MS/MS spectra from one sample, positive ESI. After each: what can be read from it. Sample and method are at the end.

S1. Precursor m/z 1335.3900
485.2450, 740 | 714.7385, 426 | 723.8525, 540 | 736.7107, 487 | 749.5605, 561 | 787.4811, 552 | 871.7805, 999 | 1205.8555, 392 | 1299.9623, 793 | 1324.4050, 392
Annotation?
Unassigned. Retention 61.4 min.

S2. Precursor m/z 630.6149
252.2675, 123 C17H34N+ | 264.2675, 999 C18H34N+ | 282.2781, 201 C18H36NO+
What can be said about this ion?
Likely formula C42H81NO3 ([M+H-H2O]+, ion C42H80NO2+). Class: Sphingolipids. Estimated probability 1.00. Retention 61.9 min.

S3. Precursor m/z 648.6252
95.0845, 116 C7H11+ | 97.1012, 92 C7H13+ | 100.1120, 99 C6H14N+ | 109.1006, 92 C8H13+ | 111.1161, 83 C8H15+ | 145.0015, 72 | 184.0727, 70 | 252.2683, 137 C17H34N+ | 264.2672, 999 C18H34N+ | 282.2775, 203 C18H36NO+
Best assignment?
Lipid: Cer 18:1;O2/24:1 (C42H81NO3, [M+H]+). Retention 61.9 min.

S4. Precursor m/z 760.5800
184.0359, 999 C4H11NO5P+ | 364.2676, 49 | 365.2838, 74 C26H37O+ | 368.3725, 48 | 392.3643, 115 | 393.3063, 129 | 394.3298, 77 C24H44NO3+ | 619.6570, 88 | 741.7852, 42 | 742.7214, 110
Annotation?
Ion formula C42H83NO8P+; adduct and structure open. Class: Glycerophospholipids. Estimated probability 0.96. Retention 62.1 min.

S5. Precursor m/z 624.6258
266.2832, 236 C18H36N+ | 284.2937, 423 C18H38NO+ | 302.3041, 77 C18H40NO2+ | 340.3560, 235 C22H46NO+ | 588.6052, 66 C40H78NO+ | 606.6154, 999 C40H80NO2+
Identity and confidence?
Likely formula C40H81NO3 ([M+H]+, ion C40H82NO3+). Class: Sphingolipids. Estimated probability 1.00. Retention 63.0 min.

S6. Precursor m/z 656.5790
95.0853, 83 C7H11+ | 109.1009, 60 C8H13+ | 123.1163, 41 C9H15+ | 239.2359, 114 C16H31O+ | 383.3144, 999 C23H43O4+ | 551.5009, 336 C35H67O4+
What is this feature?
Likely formula C39H74O6 ([M+NH4]+, ion C39H78NO6+). Class: Glycerolipids. Estimated probability 0.98. Retention 63.0 min.

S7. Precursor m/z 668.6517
264.2675, 447 C18H34N+ | 265.2513, 163 C18H33O+ | 282.2780, 652 C18H36NO+ | 300.2886, 661 C18H38NO2+ | 311.2932, 196 C20H39O2+ | 312.2964, 213 | 318.2990, 267 C18H40NO3+ | 368.3874, 192 C24H50NO+ | 632.6313, 219 C42H82NO2+ | 650.6414, 999 C42H84NO3+
Best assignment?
Likely formula C42H85NO4 ([M+H]+, ion C42H86NO4+). Class: Sphingolipids. Estimated probability 0.99. Retention 63.2 min.

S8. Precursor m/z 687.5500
95.0853, 25 C7H11+ | 239.2360, 18 C16H31O+ | 265.2516, 32 C18H33O+ | 383.3146, 124 C23H43O4+ | 405.2960, 89 C23H42NaO4+ | 409.3299, 186 C25H45O4+ | 431.3117, 144 C25H44NaO4+ | 577.5165, 198 | 599.4982, 124 | 687.5508, 999 precursor
Which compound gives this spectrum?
Likely formula C41H76O6 ([M+Na]+, ion C41H76NaO6+). Class: Glycerolipids. Estimated probability 0.96. Retention 63.2 min.

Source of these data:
Organism: Mus musculus
MS platform: LTQ Orbitrap Velos
Preparation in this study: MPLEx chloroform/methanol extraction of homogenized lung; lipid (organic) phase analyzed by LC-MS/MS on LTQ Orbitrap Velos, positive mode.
Time: 1 days
Method: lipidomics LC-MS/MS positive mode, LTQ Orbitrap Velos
Material: lung
Project: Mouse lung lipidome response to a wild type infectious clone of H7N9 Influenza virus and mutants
